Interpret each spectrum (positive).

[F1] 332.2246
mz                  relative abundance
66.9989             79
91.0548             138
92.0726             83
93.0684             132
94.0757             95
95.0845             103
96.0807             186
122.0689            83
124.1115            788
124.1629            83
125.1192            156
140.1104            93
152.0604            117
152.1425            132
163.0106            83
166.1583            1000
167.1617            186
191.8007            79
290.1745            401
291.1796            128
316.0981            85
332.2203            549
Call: Ion C20H30NO3+, likely [M]+ of C20H30NO3; structure open. It comes off at 3.1 min.

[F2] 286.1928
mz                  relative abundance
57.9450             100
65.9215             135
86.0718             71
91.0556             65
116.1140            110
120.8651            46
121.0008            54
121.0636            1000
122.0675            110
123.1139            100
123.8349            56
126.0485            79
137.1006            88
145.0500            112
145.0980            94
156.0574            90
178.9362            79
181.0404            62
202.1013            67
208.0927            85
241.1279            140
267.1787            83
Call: [M+H]+ of C17H23N3O: Mepyramine, COc1ccc(CN(CCN(C)C)c2ccccn2)cc1. It comes off at 3.1 min.
Possible structures for C17H23N3O [M+H]+ (probability): Mepyramine, COc1ccc(CN(CCN(C)C)c2ccccn2)cc1: 0.95; not listed: 0.05

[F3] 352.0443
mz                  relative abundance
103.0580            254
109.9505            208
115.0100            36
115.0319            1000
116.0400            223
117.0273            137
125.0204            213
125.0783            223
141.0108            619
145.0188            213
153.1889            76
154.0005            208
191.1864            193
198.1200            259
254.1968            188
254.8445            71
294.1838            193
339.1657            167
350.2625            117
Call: Meloxicam, Cc1cnc(NC(=O)C2=C(O)c3ccccc3S(=O)(=O)N2C)s1 or a close isomer (C14H13N3O4S2, [M+H]+). It comes off at 7.3 min.
Possible structures for C14H13N3O4S2 [M+H]+ (probability): Meloxicam, Cc1cnc(NC(=O)C2=C(O)c3ccccc3S(=O)(=O)N2C)s1: 0.58; not listed: 0.42

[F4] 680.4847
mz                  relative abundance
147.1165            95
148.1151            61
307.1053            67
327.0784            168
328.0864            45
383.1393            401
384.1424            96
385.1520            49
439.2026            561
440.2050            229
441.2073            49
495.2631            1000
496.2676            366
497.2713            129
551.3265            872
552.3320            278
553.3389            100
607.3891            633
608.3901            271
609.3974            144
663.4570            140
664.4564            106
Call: Composition C42H67NO4P+; not identified further. Class: Organic phosphoric acids and derivatives. It comes off at 7.9 min.

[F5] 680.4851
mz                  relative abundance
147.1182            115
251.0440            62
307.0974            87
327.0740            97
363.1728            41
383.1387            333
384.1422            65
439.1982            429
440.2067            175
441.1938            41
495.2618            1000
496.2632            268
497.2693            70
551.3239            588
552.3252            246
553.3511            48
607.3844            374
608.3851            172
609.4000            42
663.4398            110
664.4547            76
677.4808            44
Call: Composition C42H67NO4P+; not identified further. It comes off at 8.2 min.

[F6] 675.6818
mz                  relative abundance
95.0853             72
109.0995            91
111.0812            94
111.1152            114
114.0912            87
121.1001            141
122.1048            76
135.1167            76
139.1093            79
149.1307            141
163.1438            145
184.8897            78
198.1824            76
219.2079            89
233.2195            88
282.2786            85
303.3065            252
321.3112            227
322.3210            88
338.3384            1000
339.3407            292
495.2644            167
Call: Composition C44H87N2O2+; not identified further. It comes off at 8.3 min.

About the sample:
Acquired on: maXis
This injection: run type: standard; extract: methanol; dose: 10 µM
Data set: NIH Pharmacologically Active Library
Accession: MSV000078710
